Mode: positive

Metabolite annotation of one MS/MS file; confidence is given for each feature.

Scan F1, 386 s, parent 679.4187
strong (>30%): 679.4184 [C39H60NaO8+ precursor] 83.0494 [C5H7O+]
medium (5-30%): 64.9779 55.0548 [C4H7+]
weak (<5%): 325.2118 109.1016 [C8H13+] 619.3965 200.9526 273.1803
Annotation: C39H60NaO8+; most likely C39H60O8 as [M+Na]+. No structure assigned. This ion alone may not settle the call.

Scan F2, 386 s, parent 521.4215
strong (>30%): 69.0703 [C5H9+] 95.0857 [C7H11+] 139.1123 [C9H15O+] 81.0702 [C6H9+] 347.2951 [C23H39O2+]
medium (5-30%): 67.0547 [C5H7+] 121.1016 [C9H13+] 93.0700 [C7H9+] 109.1016 [C8H13+] 83.0858 [C6H11+] 147.1173 [C11H15+] 55.0185 [C3H3O+]
weak (<5%): 111.1173 [C8H15+] 107.0860
Annotation: Ion formula C32H57O5+; adduct and structure open.

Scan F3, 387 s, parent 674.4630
strong (>30%): 83.0494 [C5H7O+] 211.1486 [C16H19+]
medium (5-30%): 55.0548 [C4H7+] 419.3315 [C30H43O+] 183.1174 [C14H15+] 229.1590 [C16H21O+] 197.1333 [C15H17+] 437.3421 [C30H45O2+] 201.1284 [C14H17O+] 119.0859 [C9H11+] 95.0857 [C7H11+] 199.1487 [C15H19+] 90.9768
weak (<5%): 135.1172 [C10H15+]
Annotation: C39H64NO8+; most likely C39H60O8 as [M+NH4]+. No structure assigned.
Possible structures for C39H60O8 [M+NH4]+ (probability): CC=CC(=O)OCC12C(O)CC3(C)C(=CCC4C5(C)CCC(O)C(C)(COC(=O)C(C)=CC)C5CCC43C)C1CC(C)(C)C(O)C2O: 0.06; CC=C(C)C(=O)OC1C(O)C(C)(C)CC2C3=CCC4C5(C)CCC(O)C(C)(C)C5CCC4(C)C3(C)CC(OC(C)=O)C21COC(C)=O: 0.05; CC=C(C)C(=O)OC1C(OC(C)=O)C2(CO)C(OC(C)=O)CC3(C)C(=CCC4C5(C)CCC(O)C(C)(C)C5CCC43C)C2CC1(C)C (in silico): 0.05; CC=C(C)C(=O)OC1C(OC(=O)C(C)=CC)C2(CO)C(CC1(C)C)C1=CCC3C4(C)CCC(O)C(C)C4CCC3(C)C1(C)C(O)C2O: 0.03; not listed: 0.81

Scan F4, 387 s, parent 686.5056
strong (>30%): 103.0392 [C4H7O3+] 89.0599 [C4H9O2+] 133.0865 [C6H13O3+] 87.0443 [C4H7O2+]
medium (5-30%): 147.0657 [C6H11O4+] 177.1128 [C8H17O4+] 131.0709 [C6H11O3+]
weak (<5%): 64.9779
Annotation: C34H72NO12+; most likely C34H68O12 as [M+NH4]+. No structure assigned. Likely class: Carboxylic acids and derivatives.
Possible structures for C34H68O12 [M+NH4]+ (probability): CCCCCCCCCCCCCCOCCOCCOCCOCCOCCOCCOCCOCCOCCOCC(=O)O: 0.11; CCCCCCCCCCOCCOCCOCCOCCOCCOCCOCCOCCOCCOCC(=O)OC(C)(C)C: 0.07; CCCCCCCCCCCCCCOC(=O)COCCOCCOCCOCCOCCOCCOCCOCCOCCO (in silico): 0.05; not listed: 0.77

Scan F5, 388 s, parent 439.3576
strong (>30%): 203.1801 [C15H23+] 191.1800 [C14H23+] 373.2120 189.1644 [C14H21+] 95.0857 [C7H11+] 109.1015 [C8H13+] 121.1016 [C9H13+] 205.1957 [C15H25+] 149.1329 [C11H17+] 135.1173 [C10H15+] 201.1645 [C15H21+]
medium (5-30%): 107.0858 [C8H11+] 81.0702 [C6H9+] 119.0860 [C9H11+]
Annotation: Ion formula C30H47O2+; adduct and structure open. Likely class: Prenol lipids.

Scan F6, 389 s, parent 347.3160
strong (>30%): 75.0444 [C3H7O2+] 57.0341 [C3H5O+] 97.1014 [C7H13+] 69.0703 [C5H9+] 83.0858 [C6H11+]
medium (5-30%): 111.1172 [C8H15+] 57.0705 [C4H9+] 71.0859 [C5H11+] 55.0548 [C4H7+] 85.1014 [C6H13+]
weak (<5%): 93.0547 [C3H9O3+] 64.9779 125.1329
Annotation: C20H43O4+; most likely C20H42O4 as [M+H]+. No structure assigned.
Possible structures for C20H42O4 [M+H]+ (probability): 3-(2-hydroxyheptadecoxy)propane-1,2-diol, CCCCCCCCCCCCCCCC(O)COCC(O)CO: 0.05; 1-O-(2R-methoxy-hexadecyl)-glycerol, CCCCCCCCCCCCCCC(COCC(O)CO)OC: 0.05; not listed: 0.90

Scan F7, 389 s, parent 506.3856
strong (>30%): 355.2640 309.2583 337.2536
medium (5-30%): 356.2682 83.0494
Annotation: Unknown.

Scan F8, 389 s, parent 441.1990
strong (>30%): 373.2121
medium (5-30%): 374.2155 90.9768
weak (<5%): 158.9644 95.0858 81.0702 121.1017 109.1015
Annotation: Unknown.

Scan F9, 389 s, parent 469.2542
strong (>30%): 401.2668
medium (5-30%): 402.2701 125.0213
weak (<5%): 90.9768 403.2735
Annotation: No confident match or formula.

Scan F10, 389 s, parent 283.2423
strong (>30%): 83.0858 [C6H11+] 57.0704 [C4H9+] 69.0703 [C5H9+] 95.0857 [C7H11+] 71.0859 [C5H11+] 97.1014 [C7H13+] 81.0701 [C6H9+] 121.1014 [C9H13+] 283.2420 [C21H31+ precursor] 247.2418 135.1170 [C10H15+] 109.1015 [C8H13+] 111.0807 85.1013 [C6H13+]
Annotation: Ion formula probably C21H31+.

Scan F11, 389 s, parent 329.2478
strong (>30%): 329.2480 [C22H33O2+ precursor] 81.0702 [C6H9+] 95.0857 [C7H11+] 207.1248 67.0547 [C5H7+] 93.0701 [C7H9+] 121.1016 [C9H13+] 109.1015 [C8H13+]
medium (5-30%): 147.1174 [C11H15+] 124.0874 133.1017 [C10H13+] 119.0861 [C9H11+] 135.1173 [C10H15+] 107.0859 [C8H11+]
Annotation: Ion formula C22H33O2+; adduct and structure open.

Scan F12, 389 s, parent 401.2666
strong (>30%): 401.2668 [C23H38NaO4+ precursor]
medium (5-30%): 125.0213 [C4H6NaO3+]
weak (<5%): 113.0600 [C6H9O2+] 299.2349 [C19H32NaO+] 341.2455 [C21H34NaO2+ (loss of C2H4O2)] 87.0442 [C4H7O2+] 81.0701 [C6H9+] 95.0856 [C7H11+]
Annotation: C23H38NaO4+; most likely C23H38O4 as [M+Na]+. No structure assigned.
Possible structures for C23H38O4 [M+Na]+ (probability): Persenone A, CCCCCC=CCC=CCCCCCC=CC(=O)CC(O)COC(C)=O: 0.11; CCC=CC=CC=CCCCCCCCCC1(C)CC(C)(CC(=O)O)OO1: 0.08; not listed: 0.81

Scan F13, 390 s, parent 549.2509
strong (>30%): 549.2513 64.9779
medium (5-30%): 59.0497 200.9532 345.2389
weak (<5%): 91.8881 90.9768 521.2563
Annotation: No confident match or formula.

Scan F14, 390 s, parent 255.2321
strong (>30%): 83.0859 [C6H11+] 219.2117 [C16H27+ (loss of 2 H2O)] 57.0705 [C4H9+] 135.1174 [C10H15+] 71.0860 [C5H11+] 121.1017 [C9H13+] 95.0859 [C7H11+] 81.0702 [C6H9+] 97.1015 [C7H13+] 69.0703 [C5H9+]
medium (5-30%): 107.0860 [C8H11+] 149.1330 97.0651 [C6H9O+] 109.1016 [C8H13+]
Annotation: Ion formula C16H31O2+; adduct and structure open.

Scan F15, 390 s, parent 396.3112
strong (>30%): 113.0600 [C6H9O2+] 81.0338 [C5H5O+] 95.0493 [C6H7O+] 81.0701 [C6H9+] 95.0857 [C7H11+] 301.2530 [C21H33O+ (loss of C2H9NO3)] 67.0547 [C5H7+] 121.1015 [C9H13+] 87.0442 [C4H7O2+]
medium (5-30%): 135.1172 [C10H15+] 93.0700 [C7H9+] 107.0493 [C7H7O+] 109.1015 [C8H13+] 69.0703 [C5H9+]
Annotation: Ion formula C23H42NO4+; adduct and structure open.

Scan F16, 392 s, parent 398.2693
strong (>30%): 398.2699 [C25H36NO3+ precursor] 135.0445 [C8H7O2+] 86.0967 [C5H12N+] 98.0967 [C6H12N+] 95.0858 [C7H11+] 109.1016 [C8H13+] 81.0702 [C6H9+]
medium (5-30%): 121.1016 [C9H13+] 107.0858 [C8H11+] 84.0811 [C5H10N+] 135.1173 [C10H15+] 69.0703 [C5H9+] 83.0858 [C6H11+] 112.0759 [C6H10NO+]
Annotation: C25H36NO3+; most likely C25H35NO3 as [M+H]+. No structure assigned.
Possible structures for C25H35NO3 [M+H]+ (probability): O=C(C=CCCCCCCCCC=Cc1ccc2c(c1)OCO2)N1CCCCC1: 0.48; not listed: 0.52

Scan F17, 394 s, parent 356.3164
strong (>30%): 86.0967 [C5H12N+] 132.1025 [C6H14NO2+] 95.0857 [C7H11+] 81.0702 [C6H9+]
medium (5-30%): 109.1016 [C8H13+] 83.0858 [C6H11+] 121.1016 [C9H13+] 69.0704 [C5H9+] 67.0547 [C5H7+] 279.2324 288.1999 97.1015 [C7H13+]
weak (<5%): 135.1174 [C10H15+] 57.0705 [C4H9+]
Annotation: C21H41NO3, [M+H]+: CC(C)CC(NC(=O)CCCCCCCCCCCCCC)C(=O)O or an isomer (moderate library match). Chain isomers are possible.

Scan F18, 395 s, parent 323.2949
strong (>30%): 323.2950 [C21H39O2+ precursor] 95.0857 [C7H11+]
medium (5-30%): 81.0702 [C6H9+] 87.0443 [C4H7O2+] 69.0703 [C5H9+] 67.0547 [C5H7+] 83.0858 [C6H11+] 109.1015 [C8H13+] 121.1016 [C9H13+] 93.0701 [C7H9+] 97.1014 [C7H13+] 113.0600 [C6H9O2+] 55.0548 [C4H7+] 135.1173 [C10H15+]
Annotation: Ion formula C21H39O2+; adduct and structure open.

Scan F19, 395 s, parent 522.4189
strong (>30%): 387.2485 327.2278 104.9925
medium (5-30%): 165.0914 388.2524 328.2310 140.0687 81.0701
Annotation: No annotation.

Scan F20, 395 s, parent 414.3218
strong (>30%): 81.0702 [C6H9+] 95.0857 [C7H11+] 121.1016 [C9H13+] 67.0547 [C5H7+] 109.1015 [C8H13+] 259.2425 135.1173 [C10H15+] 93.0701 [C7H9+] 107.0858 [C8H11+] 133.1017 [C10H13+] 277.2530 [C19H33O+]
medium (5-30%): 147.1172 [C11H15+] 119.0859 [C9H11+] 83.0858 [C6H11+]
Annotation: C23H44NO5+; most likely C23H40O5 as [M+NH4]+. No structure assigned.

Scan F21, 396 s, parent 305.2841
strong (>30%): 81.0337 [C5H5O+] 95.0856 [C7H11+] 81.0701 [C6H9+] 305.2844 [C21H37O+ precursor] 90.9767 109.1014 [C8H13+] 121.1015 [C9H13+] 67.0546 [C5H7+] 93.0701 [C7H9+] 119.0859 [C9H11+] 91.0544 [C7H7+] 133.1015 [C10H13+] 69.0703 [C5H9+] 107.0858 [C8H11+]
Annotation: Ion formula C21H37O+; adduct and structure open.

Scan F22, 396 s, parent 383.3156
strong (>30%): 95.0856 [C7H11+] 81.0701 [C6H9+] 67.0546 [C5H7+] 121.1015 [C9H13+] 109.1014 [C8H13+] 93.0700 [C7H9+] 135.1172 [C10H15+] 107.0857 [C8H11+]
medium (5-30%): 69.0703 [C5H9+] 83.0858 [C6H11+] 133.1017 [C10H13+] 79.0545 [C6H7+] 123.1171 [C9H15+] 55.0548 [C4H7+]
Annotation: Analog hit: MG 18:3 | [M+H]+ | delta +30.0470 | +C2H6. (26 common, 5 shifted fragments) Ion C23H43O4+, neutral C23H42O4. Treat the relationship as a lead only.

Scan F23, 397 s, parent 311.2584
strong (>30%): 95.0857 [C7H11+] 279.2323 [C18H31O2+ (loss of CH4O)] 81.0702 [C6H9+] 71.0859 [C5H11+] 109.1015 [C8H13+] 99.0806 [C6H11O+] 67.0547 [C5H7+] 147.1172 [C11H15+] 69.0703 [C5H9+] 261.2217 [C18H29O+ (loss of CH6O2)] 121.1015 [C9H13+] 135.1173 [C10H15+]
medium (5-30%): 107.0858 [C8H11+] 123.1172 [C9H15+]
Annotation: Ion formula C19H35O3+; adduct and structure open.

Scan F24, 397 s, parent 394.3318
strong (>30%): 86.0967 [C5H12N+] 132.1024 [C6H14NO2+]
medium (5-30%): 326.2153 95.0857 [C7H11+] 81.0702 [C6H9+]
weak (<5%): 81.0338 95.0494 83.0858 [C6H11+] 325.2117 327.2199 109.1016 [C8H13+] 67.0547 [C5H7+] 133.1060 69.0704 [C5H9+]
Annotation: [M+H]+ of FA 18:2 amide of leucine, C24H43NO3; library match, given at the level the spectrum supports.

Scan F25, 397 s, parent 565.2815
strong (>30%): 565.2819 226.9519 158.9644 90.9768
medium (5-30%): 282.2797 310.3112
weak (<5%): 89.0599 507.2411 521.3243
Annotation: Not annotated.

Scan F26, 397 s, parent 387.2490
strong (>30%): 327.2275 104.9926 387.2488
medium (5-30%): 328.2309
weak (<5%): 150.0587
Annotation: Not annotated.

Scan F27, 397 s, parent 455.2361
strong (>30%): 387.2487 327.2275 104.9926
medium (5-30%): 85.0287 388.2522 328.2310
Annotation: No confident match or formula.

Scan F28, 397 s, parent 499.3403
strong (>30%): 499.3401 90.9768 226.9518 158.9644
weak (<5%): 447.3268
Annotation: No confident match or formula.

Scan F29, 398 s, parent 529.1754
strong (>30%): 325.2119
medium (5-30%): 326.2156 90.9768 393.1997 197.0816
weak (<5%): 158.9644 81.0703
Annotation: Not annotated.

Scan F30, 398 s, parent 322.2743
strong (>30%): 95.0858 [C7H11+] 81.0703 [C6H9+] 69.0704 [C5H9+] 83.0859 [C6H11+] 97.1015 [C7H13+] 67.0548 [C5H7+] 107.0860 [C8H11+] 109.1016 [C8H13+] 121.1017 [C9H13+] 93.0702 [C7H9+] 322.2743 [C20H36NO2+ precursor] 161.1329 [C12H17+] 123.1173 [C9H15+] 119.0862 [C9H11+]
Annotation: Ion formula C20H36NO2+; adduct and structure open.

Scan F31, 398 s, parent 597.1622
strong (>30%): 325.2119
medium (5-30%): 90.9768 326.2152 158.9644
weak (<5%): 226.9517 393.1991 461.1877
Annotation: No annotation.

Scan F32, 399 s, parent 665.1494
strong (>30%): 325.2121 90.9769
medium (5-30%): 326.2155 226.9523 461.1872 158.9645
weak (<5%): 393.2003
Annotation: Not annotated.

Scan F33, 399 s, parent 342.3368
strong (>30%): 104.1072 [C5H14NO+]
medium (5-30%): 342.3372 [C21H44NO2+ precursor] 86.0967 [C5H12N+] 69.0703 [C5H9+] 105.1106
weak (<5%): 95.0858 89.0599 57.0705
Annotation: C21H44NO2+; most likely C21H43NO2 as [M+H]+. No structure assigned.
Possible structures for C21H43NO2 [M+H]+ (probability): N-[(2R)-1-hydroxy-3-methylbutan-2-yl]hexadecanamide, CCCCCCCCCCCCCCCC(=O)NC(CO)C(C)C: 0.30; not listed: 0.70
